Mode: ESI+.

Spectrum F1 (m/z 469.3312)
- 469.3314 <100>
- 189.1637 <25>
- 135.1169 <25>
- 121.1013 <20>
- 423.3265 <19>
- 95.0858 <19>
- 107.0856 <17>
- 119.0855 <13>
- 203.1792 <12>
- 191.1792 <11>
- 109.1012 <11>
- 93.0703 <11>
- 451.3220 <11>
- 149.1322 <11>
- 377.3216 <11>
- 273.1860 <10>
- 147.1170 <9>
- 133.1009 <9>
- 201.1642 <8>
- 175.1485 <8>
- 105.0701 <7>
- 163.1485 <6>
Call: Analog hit: 3-Hydroxy-11-ursen-28,13-olide | CC1CCC23CCC4(C)C5(C)CCC6C(C)(C)C(O)CCC6(C)C5C=CC4(OC2=O)C3C1C | [M+H]+ | delta +13.9793 | +O -H2. 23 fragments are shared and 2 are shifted. Ion C30H45O4+, neutral C30H44O4. Treat the relationship as a lead only.
Peak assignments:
- 93.0703 C7H9+
- 95.0858 C7H11+
- 105.0701 C8H9+
- 107.0856 C8H11+
- 109.1012 C8H13+
- 119.0855 C9H11+
- 121.1013 C9H13+
- 133.1009 C10H13+
- 135.1169 C10H15+
- 147.1170 C11H15+
- 149.1322 C11H17+
- 163.1485 C12H19+
- 175.1485 C13H19+
- 189.1637 C14H21+
- 191.1792 C14H23+
- 201.1642 C15H21+
- 203.1792 C15H23+
- 423.3265 C29H43O2+
- 451.3220 C30H43O3+
- 469.3314 precursor

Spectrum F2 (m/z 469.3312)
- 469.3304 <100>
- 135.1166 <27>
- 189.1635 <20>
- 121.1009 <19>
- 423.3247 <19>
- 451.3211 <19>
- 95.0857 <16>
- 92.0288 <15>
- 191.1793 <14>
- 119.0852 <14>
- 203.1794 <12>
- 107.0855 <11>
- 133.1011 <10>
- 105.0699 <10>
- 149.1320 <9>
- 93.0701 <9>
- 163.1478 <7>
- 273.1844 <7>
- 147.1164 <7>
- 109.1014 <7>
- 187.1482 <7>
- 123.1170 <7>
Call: Composition C30H45O4+; not identified further. Likely class: Prenol lipids. May be an in-source fragment. (p = 1.00).
Peak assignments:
- 93.0701 C7H9+
- 95.0857 C7H11+
- 105.0699 C8H9+
- 107.0855 C8H11+
- 109.1014 C8H13+
- 119.0852 C9H11+
- 121.1009 C9H13+
- 123.1170 C9H15+
- 133.1011 C10H13+
- 135.1166 C10H15+
- 147.1164 C11H15+
- 149.1320 C11H17+
- 163.1478 C12H19+
- 187.1482 C14H19+
- 189.1635 C14H21+
- 191.1793 C14H23+
- 203.1794 C15H23+
- 273.1844 C18H25O2+
- 423.3247 C29H43O2+
- 451.3211 C30H43O3+
- 469.3304 precursor

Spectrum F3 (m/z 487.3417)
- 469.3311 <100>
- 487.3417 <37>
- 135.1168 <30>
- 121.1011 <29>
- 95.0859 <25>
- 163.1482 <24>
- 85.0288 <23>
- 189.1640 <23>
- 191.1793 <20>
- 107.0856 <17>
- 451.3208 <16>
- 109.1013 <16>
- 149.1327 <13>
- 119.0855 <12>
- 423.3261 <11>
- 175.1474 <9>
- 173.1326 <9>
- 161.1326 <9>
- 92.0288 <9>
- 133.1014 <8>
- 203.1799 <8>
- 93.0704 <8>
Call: Composition C30H47O5+; not identified further. May be an in-source fragment. (p = 1.00).
Peak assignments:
- 85.0288 C4H5O2+
- 93.0704 C7H9+
- 95.0859 C7H11+
- 107.0856 C8H11+
- 109.1013 C8H13+
- 119.0855 C9H11+
- 121.1011 C9H13+
- 133.1014 C10H13+
- 135.1168 C10H15+
- 149.1327 C11H17+
- 161.1326 C12H17+
- 163.1482 C12H19+
- 173.1326 C13H17+
- 175.1474 C13H19+
- 189.1640 C14H21+
- 191.1793 C14H23+
- 203.1799 C15H23+
- 423.3261 C29H43O2+
- 451.3208 C30H43O3+
- 469.3311 C30H45O4+
- 487.3417 precursor

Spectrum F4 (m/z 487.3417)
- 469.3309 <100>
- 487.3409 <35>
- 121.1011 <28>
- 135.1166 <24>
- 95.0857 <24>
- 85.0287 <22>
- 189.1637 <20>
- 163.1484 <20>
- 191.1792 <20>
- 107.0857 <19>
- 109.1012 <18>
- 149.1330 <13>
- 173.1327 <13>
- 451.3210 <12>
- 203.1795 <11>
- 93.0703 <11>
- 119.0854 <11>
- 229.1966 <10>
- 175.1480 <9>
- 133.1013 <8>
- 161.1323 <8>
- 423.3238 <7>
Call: Composition C30H47O5+; not identified further. May be an in-source fragment. (p = 1.00).
Peak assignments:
- 85.0287 C4H5O2+
- 93.0703 C7H9+
- 95.0857 C7H11+
- 107.0857 C8H11+
- 109.1012 C8H13+
- 119.0854 C9H11+
- 121.1011 C9H13+
- 133.1013 C10H13+
- 135.1166 C10H15+
- 149.1330 C11H17+
- 161.1323 C12H17+
- 163.1484 C12H19+
- 173.1327 C13H17+
- 175.1480 C13H19+
- 189.1637 C14H21+
- 191.1792 C14H23+
- 203.1795 C15H23+
- 451.3210 C30H43O3+
- 469.3309 C30H45O4+
- 487.3409 precursor

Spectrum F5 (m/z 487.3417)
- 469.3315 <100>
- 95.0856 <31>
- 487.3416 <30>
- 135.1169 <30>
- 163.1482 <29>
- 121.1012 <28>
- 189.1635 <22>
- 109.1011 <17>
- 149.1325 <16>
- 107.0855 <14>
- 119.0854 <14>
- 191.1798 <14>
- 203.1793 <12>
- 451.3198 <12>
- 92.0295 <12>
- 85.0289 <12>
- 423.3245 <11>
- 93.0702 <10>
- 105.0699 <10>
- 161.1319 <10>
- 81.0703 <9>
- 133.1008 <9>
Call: Composition C30H47O5+; not identified further. May be an in-source fragment. (p = 1.00).
Peak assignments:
- 81.0703 C6H9+
- 85.0289 C4H5O2+
- 93.0702 C7H9+
- 95.0856 C7H11+
- 105.0699 C8H9+
- 107.0855 C8H11+
- 109.1011 C8H13+
- 119.0854 C9H11+
- 121.1012 C9H13+
- 133.1008 C10H13+
- 135.1169 C10H15+
- 149.1325 C11H17+
- 161.1319 C12H17+
- 163.1482 C12H19+
- 189.1635 C14H21+
- 191.1798 C14H23+
- 203.1793 C15H23+
- 423.3245 C29H43O2+
- 451.3198 C30H43O3+
- 469.3315 C30H45O4+
- 487.3416 precursor

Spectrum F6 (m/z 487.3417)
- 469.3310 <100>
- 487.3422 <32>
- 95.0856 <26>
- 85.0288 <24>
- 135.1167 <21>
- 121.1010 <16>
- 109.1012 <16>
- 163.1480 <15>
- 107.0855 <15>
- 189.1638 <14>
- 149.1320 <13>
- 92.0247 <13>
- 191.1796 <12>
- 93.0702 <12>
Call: Composition C30H47O5+; not identified further. May be an in-source fragment. (p = 1.00).
Peak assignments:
- 85.0288 C4H5O2+
- 93.0702 C7H9+
- 95.0856 C7H11+
- 107.0855 C8H11+
- 109.1012 C8H13+
- 121.1010 C9H13+
- 135.1167 C10H15+
- 149.1320 C11H17+
- 163.1480 C12H19+
- 189.1638 C14H21+
- 191.1796 C14H23+
- 469.3310 C30H45O4+
- 487.3422 precursor

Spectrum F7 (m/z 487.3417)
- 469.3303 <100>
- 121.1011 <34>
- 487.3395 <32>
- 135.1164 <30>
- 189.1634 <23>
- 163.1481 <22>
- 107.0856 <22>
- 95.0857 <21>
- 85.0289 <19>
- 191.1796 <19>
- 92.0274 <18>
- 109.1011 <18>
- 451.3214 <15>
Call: Composition C30H47O5+; not identified further. May be an in-source fragment. (p = 1.00).
Peak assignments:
- 85.0289 C4H5O2+
- 95.0857 C7H11+
- 107.0856 C8H11+
- 109.1011 C8H13+
- 121.1011 C9H13+
- 135.1164 C10H15+
- 163.1481 C12H19+
- 189.1634 C14H21+
- 191.1796 C14H23+
- 451.3214 C30H43O3+
- 469.3303 C30H45O4+
- 487.3395 precursor

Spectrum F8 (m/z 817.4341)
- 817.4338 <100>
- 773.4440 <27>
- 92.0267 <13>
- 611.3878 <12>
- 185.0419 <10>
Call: [M+Na]+ of C42H66O14: CC1CCC2(C(=O)OC3OC(CO)C(O)C(O)C3O)CCC3(C(=O)O)C(=CCC4C5(C)CCC(OC6OC(C)C(O)C(O)C6O)C(C)(C)C5CCC43C)C2C1C, or an isomer much like it. Likely class: Prenol lipids. (p = 0.97).
Peak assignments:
- 185.0419 C6H10NaO5+
- 773.4440 C41H66NaO12+
- 817.4338 precursor
Possible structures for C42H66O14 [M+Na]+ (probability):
- CC1CCC2(C(=O)OC3OC(CO)C(O)C(O)C3O)CCC3(C(=O)O)C(=CCC4C5(C)CCC(OC6OC(C)C(O)C(O)C6O)C(C)(C)C5CCC43C)C2C1C, p=0.13
- CC1CCC2(C(=O)OC3OC(O)C(CO)C(O)C3O)CC3=CCC4C5(C)CCC(OC6OC(C)C(O)C(O)C6O)C(C)(C)C5CCC4(C)C3(C(=O)O)CC2C1C, p=0.09
- CC1CCC2(C(=O)O)CCC3(C(=O)OC4OC(CO)C(O)C(O)C4O)C(=CCC4C5(C)CCC(OC6OC(C)C(O)C(O)C6O)C(C)(C)C5CCC43C)C2C1C, p=0.05
- CC1CCC2(C(=O)O)CCC3(C(=O)O)C(=CCC4C5(C)CCC(OC6OC(CO)C(OC7OC(C)C(O)C(O)C7O)C(O)C6O)C(C)(C)C5CCC43C)C2C1C, p=0.04
- other, p=0.69

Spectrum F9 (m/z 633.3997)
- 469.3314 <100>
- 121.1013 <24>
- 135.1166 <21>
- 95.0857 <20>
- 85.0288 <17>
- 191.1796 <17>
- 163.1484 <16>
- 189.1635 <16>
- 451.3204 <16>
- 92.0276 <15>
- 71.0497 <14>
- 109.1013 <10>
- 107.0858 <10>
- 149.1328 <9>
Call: Composition C36H57O9+; not identified further. (p = 0.97).
Peak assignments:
- 71.0497 C4H7O+
- 85.0288 C4H5O2+
- 95.0857 C7H11+
- 107.0858 C8H11+
- 109.1013 C8H13+
- 121.1013 C9H13+
- 135.1166 C10H15+
- 149.1328 C11H17+
- 163.1484 C12H19+
- 189.1635 C14H21+
- 191.1796 C14H23+
- 451.3204 C30H43O3+
- 469.3314 C30H45O4+

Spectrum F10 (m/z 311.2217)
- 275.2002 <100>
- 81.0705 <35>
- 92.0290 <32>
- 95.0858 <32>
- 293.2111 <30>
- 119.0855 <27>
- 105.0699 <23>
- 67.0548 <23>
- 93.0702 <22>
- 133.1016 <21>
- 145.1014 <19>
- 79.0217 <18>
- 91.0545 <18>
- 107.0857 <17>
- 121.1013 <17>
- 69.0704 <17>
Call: Composition C18H31O4+; not identified further. (p = 1.00).
Peak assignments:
- 67.0548 C5H7+
- 69.0704 C5H9+
- 81.0705 C6H9+
- 91.0545 C7H7+
- 93.0702 C7H9+
- 95.0858 C7H11+
- 105.0699 C8H9+
- 107.0857 C8H11+
- 119.0855 C9H11+
- 121.1013 C9H13+
- 133.1016 C10H13+
- 145.1014 C11H13+
- 275.2002 C18H27O2+
- 293.2111 C18H29O3+

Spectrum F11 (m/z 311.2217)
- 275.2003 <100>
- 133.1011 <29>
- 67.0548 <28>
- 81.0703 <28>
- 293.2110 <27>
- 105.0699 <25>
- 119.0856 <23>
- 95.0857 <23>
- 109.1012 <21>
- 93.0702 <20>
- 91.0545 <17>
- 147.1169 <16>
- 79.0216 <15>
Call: Composition C18H31O4+; not identified further. (p = 1.00).
Peak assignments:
- 67.0548 C5H7+
- 81.0703 C6H9+
- 91.0545 C7H7+
- 93.0702 C7H9+
- 95.0857 C7H11+
- 105.0699 C8H9+
- 109.1012 C8H13+
- 119.0856 C9H11+
- 133.1011 C10H13+
- 147.1169 C11H15+
- 275.2003 C18H27O2+
- 293.2110 C18H29O3+

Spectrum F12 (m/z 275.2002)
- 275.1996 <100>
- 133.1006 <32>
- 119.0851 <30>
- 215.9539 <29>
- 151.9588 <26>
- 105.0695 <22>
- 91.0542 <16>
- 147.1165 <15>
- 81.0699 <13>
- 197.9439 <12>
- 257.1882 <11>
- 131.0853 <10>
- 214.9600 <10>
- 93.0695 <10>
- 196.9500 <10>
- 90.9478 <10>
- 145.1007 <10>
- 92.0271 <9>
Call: Composition C18H27O2+; not identified further. (p = 1.00).
Peak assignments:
- 81.0699 C6H9+
- 91.0542 C7H7+
- 93.0695 C7H9+
- 105.0695 C8H9+
- 119.0851 C9H11+
- 131.0853 C10H11+
- 133.1006 C10H13+
- 145.1007 C11H13+
- 147.1165 C11H15+
- 275.1996 precursor

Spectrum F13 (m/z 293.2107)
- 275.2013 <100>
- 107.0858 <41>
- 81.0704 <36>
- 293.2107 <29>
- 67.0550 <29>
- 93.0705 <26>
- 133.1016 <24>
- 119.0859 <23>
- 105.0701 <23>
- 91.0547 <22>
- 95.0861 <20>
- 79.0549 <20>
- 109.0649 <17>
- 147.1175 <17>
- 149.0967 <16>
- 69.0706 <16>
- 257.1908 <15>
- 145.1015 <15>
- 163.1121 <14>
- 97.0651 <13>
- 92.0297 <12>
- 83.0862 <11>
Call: Composition C18H29O3+; not identified further. Likely class: Fatty Acyls. (p = 1.00).
Peak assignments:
- 67.0550 C5H7+
- 69.0706 C5H9+
- 79.0549 C6H7+
- 81.0704 C6H9+
- 83.0862 C6H11+
- 91.0547 C7H7+
- 93.0705 C7H9+
- 95.0861 C7H11+
- 97.0651 C6H9O+
- 105.0701 C8H9+
- 107.0858 C8H11+
- 109.0649 C7H9O+
- 119.0859 C9H11+
- 133.1016 C10H13+
- 145.1015 C11H13+
- 147.1175 C11H15+
- 149.0967 C10H13O+
- 163.1121 C11H15O+
- 257.1908 C18H25O+
- 275.2013 C18H27O2+
- 293.2107 precursor

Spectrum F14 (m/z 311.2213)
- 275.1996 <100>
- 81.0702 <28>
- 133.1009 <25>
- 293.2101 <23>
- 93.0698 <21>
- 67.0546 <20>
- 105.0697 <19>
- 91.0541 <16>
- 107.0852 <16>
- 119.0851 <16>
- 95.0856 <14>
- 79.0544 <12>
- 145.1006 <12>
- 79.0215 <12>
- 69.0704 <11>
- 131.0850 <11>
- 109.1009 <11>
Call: Composition C18H31O4+; not identified further. Likely class: Fatty Acyls. (p = 1.00).
Peak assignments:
- 67.0546 C5H7+
- 69.0704 C5H9+
- 79.0544 C6H7+
- 81.0702 C6H9+
- 91.0541 C7H7+
- 93.0698 C7H9+
- 95.0856 C7H11+
- 105.0697 C8H9+
- 107.0852 C8H11+
- 109.1009 C8H13+
- 119.0851 C9H11+
- 131.0850 C10H11+
- 133.1009 C10H13+
- 145.1006 C11H13+
- 275.1996 C18H27O2+

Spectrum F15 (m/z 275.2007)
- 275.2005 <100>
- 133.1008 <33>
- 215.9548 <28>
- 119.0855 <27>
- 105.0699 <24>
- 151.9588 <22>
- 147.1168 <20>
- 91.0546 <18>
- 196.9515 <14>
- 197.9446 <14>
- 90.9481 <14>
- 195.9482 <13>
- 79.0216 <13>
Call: Composition C18H27O2+; not identified further. (p = 0.96).
Peak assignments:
- 91.0546 C7H7+
- 105.0699 C8H9+
- 119.0855 C9H11+
- 133.1008 C10H13+
- 147.1168 C11H15+
- 275.2005 precursor

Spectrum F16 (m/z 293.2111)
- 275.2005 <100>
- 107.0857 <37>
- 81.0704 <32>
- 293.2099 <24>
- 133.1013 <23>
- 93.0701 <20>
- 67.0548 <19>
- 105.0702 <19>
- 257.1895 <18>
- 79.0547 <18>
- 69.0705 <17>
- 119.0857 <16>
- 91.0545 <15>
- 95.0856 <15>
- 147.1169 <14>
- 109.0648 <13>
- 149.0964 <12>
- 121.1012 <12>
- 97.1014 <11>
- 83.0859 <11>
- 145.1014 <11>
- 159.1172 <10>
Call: Composition C18H29O3+; not identified further. Likely class: Fatty Acyls. (p = 1.00) May be an in-source fragment of F10.
Peak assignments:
- 67.0548 C5H7+
- 69.0705 C5H9+
- 79.0547 C6H7+
- 81.0704 C6H9+
- 83.0859 C6H11+
- 91.0545 C7H7+
- 93.0701 C7H9+
- 95.0856 C7H11+
- 97.1014 C7H13+
- 105.0702 C8H9+
- 107.0857 C8H11+
- 109.0648 C7H9O+
- 119.0857 C9H11+
- 121.1012 C9H13+
- 133.1013 C10H13+
- 145.1014 C11H13+
- 147.1169 C11H15+
- 149.0964 C10H13O+
- 159.1172 C12H15+
- 257.1895 C18H25O+
- 275.2005 C18H27O2+
- 293.2099 precursor

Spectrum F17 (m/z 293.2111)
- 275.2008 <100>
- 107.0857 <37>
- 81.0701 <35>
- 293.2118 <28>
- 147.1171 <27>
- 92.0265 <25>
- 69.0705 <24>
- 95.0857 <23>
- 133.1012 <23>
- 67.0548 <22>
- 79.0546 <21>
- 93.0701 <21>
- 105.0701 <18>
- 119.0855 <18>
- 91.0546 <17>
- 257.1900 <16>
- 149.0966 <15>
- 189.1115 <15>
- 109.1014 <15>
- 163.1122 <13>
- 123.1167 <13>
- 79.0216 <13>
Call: Composition C18H29O3+; not identified further. Likely class: Fatty Acyls. (p = 1.00) May be an in-source fragment of F11.
Peak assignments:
- 67.0548 C5H7+
- 69.0705 C5H9+
- 79.0546 C6H7+
- 81.0701 C6H9+
- 91.0546 C7H7+
- 92.0265 C6H4O+•
- 93.0701 C7H9+
- 95.0857 C7H11+
- 105.0701 C8H9+
- 107.0857 C8H11+
- 109.1014 C8H13+
- 119.0855 C9H11+
- 123.1167 C9H15+
- 133.1012 C10H13+
- 147.1171 C11H15+
- 149.0966 C10H13O+
- 163.1122 C11H15O+
- 257.1900 C18H25O+
- 275.2008 C18H27O2+
- 293.2118 precursor

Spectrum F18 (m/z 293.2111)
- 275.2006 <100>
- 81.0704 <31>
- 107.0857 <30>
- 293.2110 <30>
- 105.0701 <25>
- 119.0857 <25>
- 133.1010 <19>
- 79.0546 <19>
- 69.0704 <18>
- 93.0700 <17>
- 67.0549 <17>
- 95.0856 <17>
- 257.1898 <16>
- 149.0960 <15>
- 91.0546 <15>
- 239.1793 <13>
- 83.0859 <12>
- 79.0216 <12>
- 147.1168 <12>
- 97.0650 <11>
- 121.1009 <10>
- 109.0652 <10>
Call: Composition C18H29O3+; not identified further. May be an in-source fragment. (p = 1.00).
Peak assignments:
- 67.0549 C5H7+
- 69.0704 C5H9+
- 79.0546 C6H7+
- 81.0704 C6H9+
- 83.0859 C6H11+
- 91.0546 C7H7+
- 93.0700 C7H9+
- 95.0856 C7H11+
- 97.0650 C6H9O+
- 105.0701 C8H9+
- 107.0857 C8H11+
- 109.0652 C7H9O+
- 119.0857 C9H11+
- 121.1009 C9H13+
- 133.1010 C10H13+
- 147.1168 C11H15+
- 149.0960 C10H13O+
- 239.1793 C18H23+
- 257.1898 C18H25O+
- 275.2006 C18H27O2+
- 293.2110 precursor

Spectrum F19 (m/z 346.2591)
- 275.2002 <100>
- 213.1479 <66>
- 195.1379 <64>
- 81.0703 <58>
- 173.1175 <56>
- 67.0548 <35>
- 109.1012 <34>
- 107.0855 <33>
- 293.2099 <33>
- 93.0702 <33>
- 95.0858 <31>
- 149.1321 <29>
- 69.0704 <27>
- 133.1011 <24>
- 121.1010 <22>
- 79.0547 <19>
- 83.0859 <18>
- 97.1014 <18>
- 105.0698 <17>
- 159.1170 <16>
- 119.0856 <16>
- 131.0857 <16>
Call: Likely formula C18H32O5 ([M+NH4]+, ion C18H36NO5+). Likely class: Fatty Acyls. (p = 0.97).
Peak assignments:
- 67.0548 C5H7+
- 69.0704 C5H9+
- 79.0547 C6H7+
- 81.0703 C6H9+
- 83.0859 C6H11+
- 93.0702 C7H9+
- 95.0858 C7H11+
- 97.1014 C7H13+
- 105.0698 C8H9+
- 107.0855 C8H11+
- 109.1012 C8H13+
- 119.0856 C9H11+
- 121.1010 C9H13+
- 131.0857 C10H11+
- 133.1011 C10H13+
- 149.1321 C11H17+
- 159.1170 C12H15+
- 173.1175 C9H17O3+
- 213.1479 C12H21O3+
- 275.2002 C18H27O2+

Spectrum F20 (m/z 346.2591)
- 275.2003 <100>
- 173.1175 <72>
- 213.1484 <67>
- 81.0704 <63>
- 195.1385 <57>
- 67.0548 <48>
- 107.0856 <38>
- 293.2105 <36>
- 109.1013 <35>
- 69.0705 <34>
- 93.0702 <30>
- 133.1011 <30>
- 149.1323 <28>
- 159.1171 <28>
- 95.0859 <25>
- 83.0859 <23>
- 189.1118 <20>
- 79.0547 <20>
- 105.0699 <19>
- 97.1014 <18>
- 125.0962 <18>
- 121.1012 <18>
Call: Likely formula C18H32O5 ([M+NH4]+, ion C18H36NO5+). Likely class: Fatty Acyls. (p = 0.96).
Peak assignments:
- 67.0548 C5H7+
- 69.0705 C5H9+
- 79.0547 C6H7+
- 81.0704 C6H9+
- 83.0859 C6H11+
- 93.0702 C7H9+
- 95.0859 C7H11+
- 97.1014 C7H13+
- 105.0699 C8H9+
- 107.0856 C8H11+
- 109.1013 C8H13+
- 121.1012 C9H13+
- 125.0962 C8H13O+
- 133.1011 C10H13+
- 149.1323 C11H17+
- 159.1171 C12H15+
- 173.1175 C9H17O3+
- 189.1118 C9H17O4+
- 213.1484 C12H21O3+
- 275.2003 C18H27O2+
- 293.2105 C18H29O3+

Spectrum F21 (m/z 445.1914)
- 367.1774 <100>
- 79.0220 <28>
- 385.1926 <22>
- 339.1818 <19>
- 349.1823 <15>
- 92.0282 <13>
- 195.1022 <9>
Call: No confident match or formula.

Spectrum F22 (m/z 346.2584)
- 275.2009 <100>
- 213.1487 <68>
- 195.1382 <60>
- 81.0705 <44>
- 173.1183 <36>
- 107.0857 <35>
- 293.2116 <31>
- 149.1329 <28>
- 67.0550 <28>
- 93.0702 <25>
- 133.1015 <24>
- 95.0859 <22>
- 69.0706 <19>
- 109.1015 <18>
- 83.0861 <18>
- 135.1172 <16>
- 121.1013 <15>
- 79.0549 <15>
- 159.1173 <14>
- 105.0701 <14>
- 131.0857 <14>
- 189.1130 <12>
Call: Likely formula C18H32O5 ([M+NH4]+, ion C18H36NO5+). (p = 0.95).
Peak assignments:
- 67.0550 C5H7+
- 69.0706 C5H9+
- 79.0549 C6H7+
- 81.0705 C6H9+
- 83.0861 C6H11+
- 93.0702 C7H9+
- 95.0859 C7H11+
- 105.0701 C8H9+
- 107.0857 C8H11+
- 109.1015 C8H13+
- 121.1013 C9H13+
- 131.0857 C10H11+
- 133.1015 C10H13+
- 135.1172 C10H15+
- 149.1329 C11H17+
- 159.1173 C12H15+
- 189.1130 C9H17O4+
- 213.1487 C12H21O3+
- 275.2009 C18H27O2+
- 293.2116 C18H29O3+

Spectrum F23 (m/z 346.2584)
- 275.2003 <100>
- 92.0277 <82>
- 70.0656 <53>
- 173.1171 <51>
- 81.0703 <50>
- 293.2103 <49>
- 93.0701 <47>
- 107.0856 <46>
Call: Composition C18H36NO5+; not identified further. (p = 0.98).
Peak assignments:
- 81.0703 C6H9+
- 93.0701 C7H9+
- 107.0856 C8H11+
- 173.1171 C9H17O3+
- 275.2003 C18H27O2+
- 293.2103 C18H29O3+

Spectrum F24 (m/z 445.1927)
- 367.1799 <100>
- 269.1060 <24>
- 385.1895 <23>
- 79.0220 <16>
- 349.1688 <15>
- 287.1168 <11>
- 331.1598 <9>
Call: Unknown.

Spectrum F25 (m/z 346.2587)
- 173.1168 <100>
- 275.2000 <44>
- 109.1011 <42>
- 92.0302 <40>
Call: Composition C18H36NO5+; not identified further. (p = 0.94).
Peak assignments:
- 109.1011 C8H13+
- 173.1168 C9H17O3+
- 275.2000 C18H27O2+
